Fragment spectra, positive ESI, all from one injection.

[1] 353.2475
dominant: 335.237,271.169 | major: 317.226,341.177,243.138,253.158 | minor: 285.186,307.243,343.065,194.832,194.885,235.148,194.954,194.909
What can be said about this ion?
The ion is C24H33O2+. Estimated probability 0.99. RT 8.9 min.
Assigned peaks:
m/z 235.148 C18H19+
m/z 243.138 C16H19O2+
m/z 253.158 C18H21O+
m/z 271.169 C18H23O2+ loss of C6H10
m/z 317.226 C24H29+ loss of 2 H2O
m/z 335.237 C24H31O+ loss of H2O
Candidates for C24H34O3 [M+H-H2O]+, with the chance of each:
0.30 3-oxochola-4,6-dien-24-oate, CC(CCC(=O)O)C1CCC2C3C=CC4=CC(=O)CCC4(C)C3CCC12C
0.70 not listed

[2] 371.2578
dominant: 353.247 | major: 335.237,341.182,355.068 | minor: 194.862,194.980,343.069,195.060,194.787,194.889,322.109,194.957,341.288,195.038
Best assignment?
The ion is C24H35O3+. Estimated probability 0.98. RT 8.9 min.
Assigned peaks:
m/z 335.237 C24H31O+ loss of 2 H2O
m/z 353.247 C24H33O2+ loss of H2O

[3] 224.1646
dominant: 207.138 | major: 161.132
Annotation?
The ion is C13H22NO2+. Estimated probability 0.96. RT 8.9 min.
Assigned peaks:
m/z 161.132 C12H17+ loss of CH5NO2
m/z 207.138 C13H19O2+ loss of NH3

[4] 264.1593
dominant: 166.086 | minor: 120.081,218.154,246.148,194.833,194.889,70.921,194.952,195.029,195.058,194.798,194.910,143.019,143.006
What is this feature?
Likely formula C15H21NO3 ([M+H]+, ion C15H22NO3+). Estimated probability 0.99. RT 9.0 min.
Assigned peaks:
m/z 120.081 C8H10N+
m/z 166.086 C9H12NO2+ loss of C6H10O
m/z 218.154 C14H20NO+ loss of CH2O2
m/z 246.148 C15H20NO2+ loss of H2O
Candidates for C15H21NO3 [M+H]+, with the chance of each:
0.30 2-(4-methylpentanoylamino)-3-phenylpropanoic acid, CC(C)CCC(=O)NC(Cc1ccccc1)C(=O)O
0.13 Phe-C6:0, CCCCCC(=O)NC(Cc1ccccc1)C(=O)O
0.57 not listed

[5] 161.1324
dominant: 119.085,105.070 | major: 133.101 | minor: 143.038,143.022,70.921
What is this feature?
The ion is C12H17+. Estimated probability 1.00. RT 9.3 min.
Assigned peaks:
m/z 105.070 C8H9+ loss of C4H8
m/z 119.085 C9H11+ loss of C3H6
m/z 133.101 C10H13+ loss of C2H4
Candidates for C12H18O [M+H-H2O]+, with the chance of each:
0.13 1-ethenyl-2-methyl-5-prop-1-en-2-ylcyclohex-2-en-1-ol, C=CC1(O)CC(C(=C)C)CC=C1C
0.07 CC1(C)C2CC=C(C3(O)CC3)C1C2
0.04 3-(6,6-dimethyl-2-bicyclo[3.1.1]hept-2-enyl)prop-2-en-1-ol, CC1(C)C2CC=C(C=CCO)C1C2
0.03 4,7-dimethyl-2,3,4,4a,5,6-hexahydronaphthalen-2-ol, CC1=CC2=CC(O)CC(C)C2CC1
0.73 not listed

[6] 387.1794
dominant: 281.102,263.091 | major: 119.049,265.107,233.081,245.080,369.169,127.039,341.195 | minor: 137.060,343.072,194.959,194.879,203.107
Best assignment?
Tentative composition C22H27O6+. Estimated probability 0.85. RT 9.5 min.
Assigned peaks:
m/z 119.049 C8H7O+
m/z 127.039 C6H7O3+
m/z 137.060 C8H9O2+
m/z 203.107 C13H15O2+
m/z 233.081 C13H13O4+
m/z 245.080 C14H13O4+
m/z 263.091 C14H15O5+
m/z 265.107 C14H17O5+
m/z 281.102 C14H17O6+
m/z 369.169 C22H25O5+ loss of H2O

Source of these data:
Species: Homo sapiens
Instrument: LTQ Orbitrap
Time: 24 h
Treatment: bilberry (Vaccinium myrtillus) supplement
Material: urine
Method: positive ionization, DDA, LTQ Orbitrap
Dataset: FBMN Bilberry Blueberry Intervention Human Trial Urine
Keywords: Metabolomics, Clinical trial, Human Urine, High Resolution LC-MS
